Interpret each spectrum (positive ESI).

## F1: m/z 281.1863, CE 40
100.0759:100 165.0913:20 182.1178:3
Likely formula C15H24N2O3 ([M+H]+, ion C15H25N2O3+). Estimated probability 0.98.
Peak assignments: 165.0913 C10H13O2+ | 100.0759 C5H10NO+

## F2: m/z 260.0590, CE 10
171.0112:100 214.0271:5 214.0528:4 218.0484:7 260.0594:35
Composition C10H14NO5S+; not identified further. Likely class: Carboxylic acids and derivatives. Estimated probability 0.99.
Peak assignments: 260.0594 C10H14NO5S+ (precursor) | 218.0484 C8H12NO4S+ (loss of C2H2O) | 214.0528 C9H12NO3S+ (loss of CH2O2) | 171.0112 C7H7O3S+ (loss of C3H7NO2)

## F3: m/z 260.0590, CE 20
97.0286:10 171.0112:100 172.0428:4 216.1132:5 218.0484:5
Composition C10H14NO5S+; not identified further. Likely class: Carboxylic acids and derivatives. Estimated probability 0.99.
Peak assignments: 218.0484 C8H12NO4S+ (loss of C2H2O) | 172.0428 C7H10NO2S+ (loss of C3H4O3) | 171.0112 C7H7O3S+ (loss of C3H7NO2) | 97.0286 C5H5O2+

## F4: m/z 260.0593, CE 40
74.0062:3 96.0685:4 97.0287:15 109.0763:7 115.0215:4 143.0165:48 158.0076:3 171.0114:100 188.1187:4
Composition C10H14NO5S+; not identified further. Likely class: Carboxylic acids and derivatives. Estimated probability 0.99.
Peak assignments: 171.0114 C7H7O3S+ (loss of C3H7NO2) | 143.0165 C6H7O2S+ | 115.0215 C5H7OS+ | 97.0287 C5H5O2+

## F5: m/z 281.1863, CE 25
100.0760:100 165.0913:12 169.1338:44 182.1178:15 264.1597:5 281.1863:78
Composition C15H25N2O3+; not identified further. Estimated probability 0.99.
Ranked candidates for C15H24N2O3 [M+H]+: CC(=O)NCCCN1CCCC1CC(O)c1ccco1 0.43 | something else 0.57
Peak assignments: 281.1863 C15H25N2O3+ (precursor) | 264.1597 C15H22NO3+ (loss of NH3) | 182.1178 C10H16NO2+ (loss of C5H9NO) | 169.1338 C9H17N2O+ | 165.0913 C10H13O2+ | 100.0760 C5H10NO+

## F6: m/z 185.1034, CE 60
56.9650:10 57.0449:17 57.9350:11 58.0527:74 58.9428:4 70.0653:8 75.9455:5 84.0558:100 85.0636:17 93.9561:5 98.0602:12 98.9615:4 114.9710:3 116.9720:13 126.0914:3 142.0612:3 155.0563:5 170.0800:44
Likely formula C7H12N4O2 ([M+H]+, ion C7H13N4O2+). Estimated probability 0.95.
Peak assignments: 170.0800 C6H10N4O2+• | 155.0563 C5H7N4O2+ (loss of C2H6) | 98.0602 C5H8NO+ (loss of C2H5N3O) | 84.0558 C3H6N3+ | 70.0653 C4H8N+ | 57.0449 C2H5N2+

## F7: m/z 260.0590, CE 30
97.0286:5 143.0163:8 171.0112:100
Composition C10H14NO5S+; not identified further. Estimated probability 0.99.
Peak assignments: 171.0112 C7H7O3S+ (loss of C3H7NO2) | 143.0163 C6H7O2S+ | 97.0286 C5H5O2+

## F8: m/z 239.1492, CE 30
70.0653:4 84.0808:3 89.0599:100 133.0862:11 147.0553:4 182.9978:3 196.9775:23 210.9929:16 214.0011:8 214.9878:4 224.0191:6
Likely formula C10H22O6 ([M+H]+, ion C10H23O6+). Estimated probability 0.97.
Ranked candidates for C10H22O6 [M+H]+: pentaethylene glycol, OCCOCCOCCOCCOCCO 0.43 | something else 0.57
Peak assignments: 133.0862 C6H13O3+ | 89.0599 C4H9O2+

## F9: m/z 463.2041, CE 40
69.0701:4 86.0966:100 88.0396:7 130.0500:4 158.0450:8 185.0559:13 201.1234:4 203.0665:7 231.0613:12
Composition C18H31N4O10+; not identified further. Estimated probability 1.00.
Peak assignments: 231.0613 C8H11N2O6+ | 203.0665 C7H11N2O5+ | 201.1234 C9H17N2O3+ | 185.0559 C7H9N2O4+ | 158.0450 C6H8NO4+ | 130.0500 C5H8NO3+ | 88.0396 C3H6NO2+ | 86.0966 C5H12N+ | 69.0701 C5H9+

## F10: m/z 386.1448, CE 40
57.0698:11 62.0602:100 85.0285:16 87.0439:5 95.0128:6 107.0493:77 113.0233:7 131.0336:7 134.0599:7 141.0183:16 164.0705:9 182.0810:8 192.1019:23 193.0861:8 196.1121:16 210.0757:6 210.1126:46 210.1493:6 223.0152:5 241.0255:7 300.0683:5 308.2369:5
Likely formula C17H23NO9 ([M+H]+, ion C17H24NO9+). Likely class: Organooxygen compounds. Estimated probability 0.97.
Peak assignments: 210.1493 C12H20NO2+ | 210.1126 C11H16NO3+ | 210.0757 C10H12NO4+ | 196.1121 C14H14N+ | 193.0861 C11H13O3+ | 192.1019 C11H14NO2+ | 182.0810 C9H12NO3+ | 164.0705 C9H10NO2+ | 141.0183 C6H5O4+ | 134.0599 C8H8NO+ | 131.0336 C5H7O4+ | 113.0233 C5H5O3+ | 107.0493 C7H7O+ | 95.0128 C5H3O2+ | 87.0439 C4H7O2+ | 85.0285 C4H5O2+ | 62.0602 C2H8NO+ | 57.0698 C4H9+

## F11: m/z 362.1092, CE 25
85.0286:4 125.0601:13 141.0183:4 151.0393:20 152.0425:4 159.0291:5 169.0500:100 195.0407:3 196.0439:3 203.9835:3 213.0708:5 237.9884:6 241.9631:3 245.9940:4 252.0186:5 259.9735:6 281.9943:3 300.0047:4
Likely formula C14H16O10 ([M+NH4]+, ion C14H20NO10+). Estimated probability 0.95.
Peak assignments: 169.0500 C8H9O4+ | 159.0291 C6H7O5+ | 151.0393 C8H7O3+ | 141.0183 C6H5O4+ | 125.0601 C7H9O2+ | 85.0286 C4H5O2+

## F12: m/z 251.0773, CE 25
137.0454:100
Composition C10H11N4O4+; not identified further. Estimated probability 0.98.
Ranked candidates: Inosine, O=c1nc[nH]c2c1ncn2C1OC(CO)C(O)C1O as [M+H-H2O]+ 0.30 | O=c1[nH]cnc2c1ncn2C1OC(CO)=CC1O as [M+H]+ 0.07 | something else 0.63
Peak assignments: 137.0454 C5H5N4O+

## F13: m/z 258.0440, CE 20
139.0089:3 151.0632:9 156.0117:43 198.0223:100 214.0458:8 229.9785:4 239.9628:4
Likely formula C10H11NO5S ([M+H]+, ion C10H12NO5S+). Likely class: Benzene and substituted derivatives. Estimated probability 0.98.
Peak assignments: 198.0223 C8H8NO3S+ (loss of C2H4O2) | 156.0117 C6H6NO2S+

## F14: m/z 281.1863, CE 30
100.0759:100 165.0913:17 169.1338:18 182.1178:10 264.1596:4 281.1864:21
Composition C15H25N2O3+; not identified further. Estimated probability 0.99.
Ranked candidates for C15H24N2O3 [M+H]+: CC(=O)NCCCN1CCCC1CC(O)c1ccco1 0.43 | something else 0.57
Peak assignments: 281.1864 C15H25N2O3+ (precursor) | 182.1178 C10H16NO2+ (loss of C5H9NO) | 169.1338 C9H17N2O+ | 165.0913 C10H13O2+ | 100.0759 C5H10NO+

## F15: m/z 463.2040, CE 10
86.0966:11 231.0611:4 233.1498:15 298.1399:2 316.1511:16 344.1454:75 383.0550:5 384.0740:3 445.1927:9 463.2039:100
Likely formula C18H30N4O10 ([M+H]+, ion C18H31N4O10+). Likely class: Polypeptides. Estimated probability 0.96.
Peak assignments: 463.2039 C18H31N4O10+ (precursor) | 445.1927 C18H29N4O9+ (loss of H2O) | 344.1454 C14H22N3O7+ | 316.1511 C13H22N3O6+ | 233.1498 C10H21N2O4+ | 231.0611 C8H11N2O6+ | 86.0966 C5H12N+

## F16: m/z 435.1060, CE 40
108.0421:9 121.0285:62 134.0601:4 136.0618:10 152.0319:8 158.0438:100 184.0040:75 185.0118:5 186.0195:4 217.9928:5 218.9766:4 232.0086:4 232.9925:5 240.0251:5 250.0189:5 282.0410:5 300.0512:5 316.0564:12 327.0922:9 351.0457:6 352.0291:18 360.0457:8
Likely formula C15H20N6O6S ([M+Na]+, ion C15H20N6NaO6S+). Likely class: 5'-deoxyribonucleosides. Estimated probability 0.99.
Ranked candidates for C15H20N6O6S [M+Na]+: CC(=O)NC(CSCC1OC(n2cnc3c(N)ncnc32)C(O)C1O)C(=O)O (in silico) 0.10 | something else 0.90
Peak assignments: 316.0564 C7H13N6NaO5S+• | 300.0512 C10H15NNaO6S+ | 282.0410 C10H13NNaO5S+ | 240.0251 C8H6N3O6+ | 158.0438 C5H5N5Na+ | 152.0319 C5H7NNaO3+ | 136.0618 C5H6N5+ | 134.0601 C8H8NO+ | 121.0285 C7H5O2+ | 108.0421 C4H7NNaO+

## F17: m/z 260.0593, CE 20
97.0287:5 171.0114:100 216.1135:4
Composition C10H14NO5S+; not identified further. Likely class: Carboxylic acids and derivatives. Estimated probability 0.99.
Peak assignments: 171.0114 C7H7O3S+ (loss of C3H7NO2) | 97.0287 C5H5O2+

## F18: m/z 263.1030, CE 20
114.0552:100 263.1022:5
Likely formula C13H14N2O4 ([M+H]+, ion C13H15N2O4+). Estimated probability 0.88.
Peak assignments: 263.1022 C13H15N2O4+ (precursor) | 114.0552 C5H8NO2+

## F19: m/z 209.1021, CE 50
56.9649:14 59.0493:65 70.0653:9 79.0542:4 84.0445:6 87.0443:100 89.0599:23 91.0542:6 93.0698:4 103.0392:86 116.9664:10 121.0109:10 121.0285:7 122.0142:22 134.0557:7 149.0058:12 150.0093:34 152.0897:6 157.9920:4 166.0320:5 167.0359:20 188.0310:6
Composition C8H17O6+; not identified further. Estimated probability 0.99.
Peak assignments: 121.0285 C7H5O2+ (loss of CH12O4) | 103.0392 C4H7O3+ | 93.0698 C7H9+ | 91.0542 C7H7+ | 89.0599 C4H9O2+ | 87.0443 C4H7O2+ | 79.0542 C6H7+ | 59.0493 C3H7O+

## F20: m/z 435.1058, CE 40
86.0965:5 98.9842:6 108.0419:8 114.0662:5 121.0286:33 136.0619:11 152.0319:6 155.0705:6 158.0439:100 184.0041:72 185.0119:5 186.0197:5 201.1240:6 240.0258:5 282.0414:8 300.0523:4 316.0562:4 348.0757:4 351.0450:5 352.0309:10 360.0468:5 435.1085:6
Likely formula C15H20N6O6S ([M+Na]+, ion C15H20N6NaO6S+). Likely class: 5'-deoxyribonucleosides. Estimated probability 0.98.
Ranked candidates for C15H20N6O6S [M+Na]+: CC(=O)NC(CSCC1OC(n2cnc3c(N)ncnc32)C(O)C1O)C(=O)O (in silico) 0.10 | something else 0.90
Peak assignments: 435.1085 C15H20N6NaO6S+ (precursor) | 282.0414 C10H13NNaO5S+ | 201.1240 C9H17N2O3+ | 158.0439 C5H5N5Na+ | 152.0319 C5H7NNaO3+ | 136.0619 C5H6N5+ | 121.0286 C7H5O2+ | 114.0662 C4H8N3O+ | 108.0419 C4H7NNaO+ | 86.0965 C5H12N+

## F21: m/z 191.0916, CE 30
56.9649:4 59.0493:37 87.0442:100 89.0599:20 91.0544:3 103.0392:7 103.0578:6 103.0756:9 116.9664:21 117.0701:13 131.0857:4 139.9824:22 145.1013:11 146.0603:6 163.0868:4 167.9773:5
Composition C8H15O5+; not identified further. Another ion of the same compound would help confirm this. Estimated probability 0.97.
Peak assignments: 103.0756 C5H11O2+ (loss of C3H4O3) | 103.0392 C4H7O3+ (loss of C4H8O2) | 89.0599 C4H9O2+ | 87.0442 C4H7O2+ | 59.0493 C3H7O+

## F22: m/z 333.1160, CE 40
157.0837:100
Composition C12H22NaO9+; not identified further. Estimated probability 0.97.
Peak assignments: 157.0837 C6H14NaO3+

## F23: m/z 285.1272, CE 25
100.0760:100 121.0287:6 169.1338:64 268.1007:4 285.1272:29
Likely formula C13H20N2O3S ([M+H]+, ion C13H21N2O3S+). Estimated probability 0.79.
Ranked candidates for C13H20N2O3S [M+H]+: CC(=O)NCCCNCc1ccc(S(C)(=O)=O)cc1 (in silico) 0.16 | something else 0.84
Peak assignments: 285.1272 C13H21N2O3S+ (precursor) | 268.1007 C13H18NO3S+ (loss of NH3) | 169.1338 C9H17N2O+ | 121.0287 C7H5O2+ | 100.0760 C5H10NO+

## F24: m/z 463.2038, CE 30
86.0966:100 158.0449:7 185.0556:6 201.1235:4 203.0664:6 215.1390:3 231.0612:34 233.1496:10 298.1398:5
Likely formula C18H30N4O10 ([M+H]+, ion C18H31N4O10+). Estimated probability 0.96.
Peak assignments: 298.1398 C13H20N3O5+ | 233.1496 C10H21N2O4+ | 231.0612 C8H11N2O6+ | 203.0664 C7H11N2O5+ | 185.0556 C7H9N2O4+ | 158.0449 C6H8NO4+ | 86.0966 C5H12N+

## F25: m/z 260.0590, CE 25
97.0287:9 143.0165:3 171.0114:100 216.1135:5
Composition C10H14NO5S+; not identified further. Likely class: Carboxylic acids and derivatives. Estimated probability 0.99.
Peak assignments: 171.0114 C7H7O3S+ (loss of C3H7NO2) | 97.0287 C5H5O2+

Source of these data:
Study organism: Homo sapiens
Project: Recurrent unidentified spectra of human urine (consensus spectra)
